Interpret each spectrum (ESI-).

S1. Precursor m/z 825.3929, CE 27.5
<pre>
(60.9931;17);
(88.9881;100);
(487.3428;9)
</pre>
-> No annotation.

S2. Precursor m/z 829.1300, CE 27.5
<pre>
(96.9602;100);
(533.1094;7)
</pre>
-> Unknown.

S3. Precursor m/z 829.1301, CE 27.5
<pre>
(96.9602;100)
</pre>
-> Unknown.

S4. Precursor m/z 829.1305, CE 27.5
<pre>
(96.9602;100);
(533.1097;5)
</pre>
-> No confident match or formula.

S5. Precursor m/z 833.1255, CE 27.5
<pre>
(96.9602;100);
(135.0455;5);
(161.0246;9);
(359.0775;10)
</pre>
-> No confident match or formula.

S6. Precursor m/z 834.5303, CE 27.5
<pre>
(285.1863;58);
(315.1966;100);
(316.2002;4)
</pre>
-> Unknown.

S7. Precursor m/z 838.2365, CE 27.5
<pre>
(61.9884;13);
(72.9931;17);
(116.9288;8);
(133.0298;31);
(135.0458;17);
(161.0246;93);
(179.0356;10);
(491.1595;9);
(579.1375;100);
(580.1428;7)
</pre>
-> Unassigned.

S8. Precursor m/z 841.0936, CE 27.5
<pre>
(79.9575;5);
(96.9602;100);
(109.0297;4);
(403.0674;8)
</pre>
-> No confident match or formula.

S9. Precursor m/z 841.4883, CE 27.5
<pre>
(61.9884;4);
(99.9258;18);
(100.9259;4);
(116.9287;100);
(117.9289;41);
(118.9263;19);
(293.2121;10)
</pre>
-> Not annotated.

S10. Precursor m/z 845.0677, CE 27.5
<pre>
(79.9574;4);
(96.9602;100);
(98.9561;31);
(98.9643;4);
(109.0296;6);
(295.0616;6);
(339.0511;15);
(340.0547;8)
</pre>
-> No confident match or formula.

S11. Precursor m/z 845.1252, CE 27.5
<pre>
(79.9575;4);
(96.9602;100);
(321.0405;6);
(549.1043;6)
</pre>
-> No confident match or formula.

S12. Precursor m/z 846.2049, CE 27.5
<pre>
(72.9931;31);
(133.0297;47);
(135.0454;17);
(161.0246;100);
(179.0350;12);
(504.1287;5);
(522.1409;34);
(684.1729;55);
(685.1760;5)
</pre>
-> Not annotated.

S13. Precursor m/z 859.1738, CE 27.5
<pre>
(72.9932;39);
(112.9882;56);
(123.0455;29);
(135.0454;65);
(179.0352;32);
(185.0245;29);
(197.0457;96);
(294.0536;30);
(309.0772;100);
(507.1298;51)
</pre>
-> Fragment formulas: 309.0772 C18H13O5-, 197.0457 C9H9O5-, 135.0454 C8H7O2-. Likely formula C42H36O20 ([M-H]-, ion C42H35O20-).

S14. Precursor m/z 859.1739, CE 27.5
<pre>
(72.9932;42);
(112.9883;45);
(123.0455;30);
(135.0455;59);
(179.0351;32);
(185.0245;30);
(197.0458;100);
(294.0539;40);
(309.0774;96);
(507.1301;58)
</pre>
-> Likely formula C42H36O20 ([M-H]-, ion C42H35O20-).

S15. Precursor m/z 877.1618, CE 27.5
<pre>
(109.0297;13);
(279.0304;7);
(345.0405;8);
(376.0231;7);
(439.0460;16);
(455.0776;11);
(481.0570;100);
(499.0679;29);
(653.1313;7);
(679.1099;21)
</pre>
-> Unknown.

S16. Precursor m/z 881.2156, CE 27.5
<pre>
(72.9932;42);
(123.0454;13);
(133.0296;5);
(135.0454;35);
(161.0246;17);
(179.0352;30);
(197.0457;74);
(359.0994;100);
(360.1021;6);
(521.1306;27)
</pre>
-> Fragments: 359.0994 C15H19O10-, 197.0457 C9H9O5-. Likely formula C42H42O21 ([M-H]-, ion C42H41O21-).

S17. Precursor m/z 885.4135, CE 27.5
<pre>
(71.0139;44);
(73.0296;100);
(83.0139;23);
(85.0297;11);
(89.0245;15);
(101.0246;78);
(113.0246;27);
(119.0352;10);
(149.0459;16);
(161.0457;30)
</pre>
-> Ion formula C43H65O19-; adduct and structure open.

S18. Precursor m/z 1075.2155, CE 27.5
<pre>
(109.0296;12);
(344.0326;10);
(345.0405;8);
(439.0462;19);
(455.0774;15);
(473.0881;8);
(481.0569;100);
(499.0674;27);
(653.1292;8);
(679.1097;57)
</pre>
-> Ion formula C54H43O24-; adduct and structure open.

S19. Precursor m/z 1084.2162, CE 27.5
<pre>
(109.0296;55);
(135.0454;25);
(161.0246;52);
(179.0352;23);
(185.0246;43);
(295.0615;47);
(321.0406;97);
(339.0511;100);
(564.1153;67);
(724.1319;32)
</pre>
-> Not annotated.

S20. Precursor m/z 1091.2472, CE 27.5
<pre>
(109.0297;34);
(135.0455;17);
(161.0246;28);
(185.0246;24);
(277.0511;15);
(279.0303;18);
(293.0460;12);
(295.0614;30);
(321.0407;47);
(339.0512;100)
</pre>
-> No annotation.

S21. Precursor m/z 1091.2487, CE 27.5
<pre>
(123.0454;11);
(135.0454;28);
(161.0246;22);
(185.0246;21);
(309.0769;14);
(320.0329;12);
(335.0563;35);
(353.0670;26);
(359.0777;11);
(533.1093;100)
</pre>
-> Not annotated.

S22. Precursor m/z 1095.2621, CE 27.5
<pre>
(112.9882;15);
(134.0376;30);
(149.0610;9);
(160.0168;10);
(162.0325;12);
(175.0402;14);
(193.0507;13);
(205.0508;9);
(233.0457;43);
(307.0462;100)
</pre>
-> No annotation.

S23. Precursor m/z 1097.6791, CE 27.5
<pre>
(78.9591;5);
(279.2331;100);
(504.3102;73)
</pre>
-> Not annotated.

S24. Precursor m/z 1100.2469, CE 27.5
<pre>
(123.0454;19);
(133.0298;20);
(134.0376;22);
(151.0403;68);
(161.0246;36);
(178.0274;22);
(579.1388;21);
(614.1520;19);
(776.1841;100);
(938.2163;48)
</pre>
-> Unknown.

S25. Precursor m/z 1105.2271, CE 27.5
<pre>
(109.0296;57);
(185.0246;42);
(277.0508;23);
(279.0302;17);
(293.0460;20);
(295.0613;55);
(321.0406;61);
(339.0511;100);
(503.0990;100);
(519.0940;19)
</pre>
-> Unassigned.

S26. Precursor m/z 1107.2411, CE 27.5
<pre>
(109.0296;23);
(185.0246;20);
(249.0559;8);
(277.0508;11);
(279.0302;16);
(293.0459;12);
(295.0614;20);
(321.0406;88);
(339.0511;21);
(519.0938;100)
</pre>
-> No annotation.

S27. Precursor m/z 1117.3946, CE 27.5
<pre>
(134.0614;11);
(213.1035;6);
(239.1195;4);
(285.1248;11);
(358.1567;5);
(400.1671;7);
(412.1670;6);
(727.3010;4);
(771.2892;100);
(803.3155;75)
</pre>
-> Unknown.

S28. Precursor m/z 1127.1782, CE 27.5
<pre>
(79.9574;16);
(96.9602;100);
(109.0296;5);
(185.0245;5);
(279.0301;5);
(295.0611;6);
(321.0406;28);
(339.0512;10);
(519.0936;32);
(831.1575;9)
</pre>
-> Unassigned.

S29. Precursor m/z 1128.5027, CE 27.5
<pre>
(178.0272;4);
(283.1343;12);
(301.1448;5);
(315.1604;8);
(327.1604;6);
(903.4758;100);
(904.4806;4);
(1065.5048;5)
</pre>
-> No confident match or formula.

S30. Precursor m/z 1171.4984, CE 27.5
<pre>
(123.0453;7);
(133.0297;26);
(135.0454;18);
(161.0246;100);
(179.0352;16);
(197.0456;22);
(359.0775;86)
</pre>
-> No confident match or formula.
